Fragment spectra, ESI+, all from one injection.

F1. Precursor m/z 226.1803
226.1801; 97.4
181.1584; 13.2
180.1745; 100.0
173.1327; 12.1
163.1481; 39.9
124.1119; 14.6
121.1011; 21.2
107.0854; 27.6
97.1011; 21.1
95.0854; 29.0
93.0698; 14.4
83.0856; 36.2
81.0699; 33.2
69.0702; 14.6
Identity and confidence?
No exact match. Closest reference: FA 13:1;O2 ([M+H-H2O]+ 227.1642), shifted by -0.9840 (+HN -O). That gives C13H24NO2+. Reads as O replaced by NH (such as acid to amide). The link is tentative. Retention time: 4.3 min.

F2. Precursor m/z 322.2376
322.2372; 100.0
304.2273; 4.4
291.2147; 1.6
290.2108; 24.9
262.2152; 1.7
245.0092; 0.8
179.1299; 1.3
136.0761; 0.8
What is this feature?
Likely formula C19H31NO3 ([M+H]+, ion C19H32NO3+). Retention time: 4.5 min.

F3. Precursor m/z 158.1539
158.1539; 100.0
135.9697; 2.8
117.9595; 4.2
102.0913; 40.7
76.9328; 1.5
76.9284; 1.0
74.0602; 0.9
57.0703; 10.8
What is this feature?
Likely formula C9H19NO ([M+H]+, ion C9H20NO+). Retention time: 4.6 min.

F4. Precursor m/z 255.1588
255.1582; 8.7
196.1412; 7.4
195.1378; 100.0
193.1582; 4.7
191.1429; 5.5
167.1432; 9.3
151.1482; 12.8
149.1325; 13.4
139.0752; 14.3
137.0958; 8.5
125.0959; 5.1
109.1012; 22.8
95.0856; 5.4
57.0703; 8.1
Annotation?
Ion formula C14H23O4+; adduct and structure open. Retention time: 4.8 min.

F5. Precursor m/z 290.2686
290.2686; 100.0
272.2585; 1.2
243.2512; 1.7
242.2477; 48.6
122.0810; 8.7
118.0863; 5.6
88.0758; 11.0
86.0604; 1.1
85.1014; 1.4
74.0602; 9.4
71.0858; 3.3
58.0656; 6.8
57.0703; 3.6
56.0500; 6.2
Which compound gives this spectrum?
Ion formula C16H36NO3+; adduct and structure open. Class: Organonitrogen compounds. Retention time: 5.0 min.

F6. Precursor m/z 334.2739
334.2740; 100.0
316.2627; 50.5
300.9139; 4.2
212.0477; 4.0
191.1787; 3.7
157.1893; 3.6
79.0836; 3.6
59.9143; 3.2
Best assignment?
Ion formula C21H36NO2+; adduct and structure open. Retention time: 5.1 min.
Possible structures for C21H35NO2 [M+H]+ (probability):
- Preubetain H, CC(O)CCCCCCCC1CC(O)C(Cc2ccccc2)N1C, p=0.06
- CC(O)C1CCC2C3CCC4N(C)C(=O)CCC4(C)C3CCC12C, p=0.05
- Preubetain I, CCC(O)CCCCCCC1CC(O)C(Cc2ccccc2)N1C, p=0.03
- something else, p=0.86

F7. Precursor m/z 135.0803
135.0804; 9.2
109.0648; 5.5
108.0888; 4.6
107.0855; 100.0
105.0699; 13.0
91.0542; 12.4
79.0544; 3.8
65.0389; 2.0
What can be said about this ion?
Ion formula C9H11O+; adduct and structure open. Class: Benzene and substituted derivatives. Retention time: 5.6 min.

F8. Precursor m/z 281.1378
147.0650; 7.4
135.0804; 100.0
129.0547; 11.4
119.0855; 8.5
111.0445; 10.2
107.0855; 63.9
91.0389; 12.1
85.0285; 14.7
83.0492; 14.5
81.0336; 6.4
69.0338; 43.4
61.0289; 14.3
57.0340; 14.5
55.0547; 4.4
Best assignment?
Ion formula C15H21O5+; adduct and structure open. Retention time: 5.6 min.
Possible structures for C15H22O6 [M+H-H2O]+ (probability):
- Cc1ccc(C2OC(CO)C(O)C(C(O)CO)O2)cc1C, p=0.27
- Cc1ccc(C2OCC(O)C(C(O)C(O)CO)O2)cc1C, p=0.09
- Cc1ccc(C2OCC(O)C(C(O)C(O)CO)O2)c(C)c1, p=0.07
- something else, p=0.57

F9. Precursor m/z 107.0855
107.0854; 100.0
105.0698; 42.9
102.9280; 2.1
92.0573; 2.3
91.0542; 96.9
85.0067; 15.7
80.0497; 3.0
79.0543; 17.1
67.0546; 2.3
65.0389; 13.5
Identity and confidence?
Ion formula C8H11+; adduct and structure open. Retention time: 5.6 min.

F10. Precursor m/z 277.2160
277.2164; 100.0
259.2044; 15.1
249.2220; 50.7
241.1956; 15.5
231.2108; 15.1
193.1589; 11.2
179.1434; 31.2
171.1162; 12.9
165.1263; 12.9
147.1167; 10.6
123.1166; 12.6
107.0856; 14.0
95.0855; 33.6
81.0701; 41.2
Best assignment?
Ion formula C18H29O2+; adduct and structure open. Retention time: 6.0 min.

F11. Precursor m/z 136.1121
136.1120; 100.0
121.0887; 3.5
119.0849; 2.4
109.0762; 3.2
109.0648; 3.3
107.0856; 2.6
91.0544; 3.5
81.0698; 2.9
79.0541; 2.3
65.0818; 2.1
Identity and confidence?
Ion formula C9H14N+; adduct and structure open. Retention time: 6.1 min.

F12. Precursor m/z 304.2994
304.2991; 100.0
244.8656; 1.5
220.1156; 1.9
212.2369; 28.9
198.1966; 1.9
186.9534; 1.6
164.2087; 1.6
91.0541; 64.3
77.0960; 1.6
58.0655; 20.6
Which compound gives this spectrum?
Ion formula C21H38N+; adduct and structure open. Retention time: 6.2 min.

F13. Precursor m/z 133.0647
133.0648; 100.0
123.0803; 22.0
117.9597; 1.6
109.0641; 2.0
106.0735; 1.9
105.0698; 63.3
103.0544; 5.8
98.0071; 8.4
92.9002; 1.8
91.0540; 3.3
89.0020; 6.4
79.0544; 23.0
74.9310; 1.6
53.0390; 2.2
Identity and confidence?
Ion formula C9H9O+; adduct and structure open. Retention time: 6.3 min.

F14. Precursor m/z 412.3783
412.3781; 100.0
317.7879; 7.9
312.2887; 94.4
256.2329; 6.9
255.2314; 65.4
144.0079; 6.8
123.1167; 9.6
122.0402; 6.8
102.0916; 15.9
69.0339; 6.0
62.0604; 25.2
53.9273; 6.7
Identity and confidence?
Likely formula C25H49NO3 ([M+H]+, ion C25H50NO3+). Retention time: 6.4 min.
Possible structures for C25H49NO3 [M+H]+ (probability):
- CCCCCCCCCCCCCC(=O)OCCN1C(C)(C)CC(O)CC1(C)C (in silico), p=0.18
- something else, p=0.82

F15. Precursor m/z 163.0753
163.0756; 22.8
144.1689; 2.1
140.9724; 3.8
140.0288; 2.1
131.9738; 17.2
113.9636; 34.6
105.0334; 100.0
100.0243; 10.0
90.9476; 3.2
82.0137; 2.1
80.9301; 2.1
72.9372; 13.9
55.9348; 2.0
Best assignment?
Ion formula C10H11O2+; adduct and structure open. Retention time: 6.5 min.
Possible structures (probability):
- Benzoylacetone, CC(=O)CC(=O)c1ccccc1 as [M+H]+, p=0.30
- Allyl benzoate, C=CCOC(=O)c1ccccc1 as [M+H]+, p=0.06
- 2-hydroxypropyl benzoate, CC(O)COC(=O)c1ccccc1 as [M+H-H2O]+, p=0.05
- 3-hydroxypropyl benzoate, O=C(OCCCO)c1ccccc1 as [M+H-H2O]+, p=0.03
- something else, p=0.56

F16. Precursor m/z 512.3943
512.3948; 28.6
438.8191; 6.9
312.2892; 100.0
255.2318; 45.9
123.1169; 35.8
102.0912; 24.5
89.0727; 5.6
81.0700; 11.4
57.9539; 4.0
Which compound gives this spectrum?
Ion formula probably C29H54NO6+. Retention time: 6.5 min.

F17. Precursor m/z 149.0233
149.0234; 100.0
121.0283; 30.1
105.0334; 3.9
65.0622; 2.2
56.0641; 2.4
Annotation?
Ion formula C8H5O3+; adduct and structure open. Retention time: 6.7 min.

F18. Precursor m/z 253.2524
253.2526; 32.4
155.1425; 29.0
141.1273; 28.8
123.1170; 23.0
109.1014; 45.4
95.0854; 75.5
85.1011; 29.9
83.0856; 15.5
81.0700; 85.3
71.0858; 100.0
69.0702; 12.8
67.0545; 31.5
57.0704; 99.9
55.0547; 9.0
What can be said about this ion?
Ion formula C17H33O+; adduct and structure open. Class: Fatty Acyls. Retention time: 6.9 min.

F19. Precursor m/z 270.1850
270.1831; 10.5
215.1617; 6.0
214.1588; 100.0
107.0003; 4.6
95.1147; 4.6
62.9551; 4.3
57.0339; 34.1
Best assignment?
Likely formula C18H23NO ([M+H]+, ion C18H24NO+). Retention time: 6.9 min.

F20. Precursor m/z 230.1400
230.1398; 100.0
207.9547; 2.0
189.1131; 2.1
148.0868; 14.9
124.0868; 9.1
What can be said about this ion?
Ion formula C12H16N5+; adduct and structure open. Retention time: 7.1 min.

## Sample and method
Acquired on: Q Exactive
Sample: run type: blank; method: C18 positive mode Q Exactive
Title: ONR Primary - Human-Plasma
Tags: GNPS, metabolomics, sleep, humans
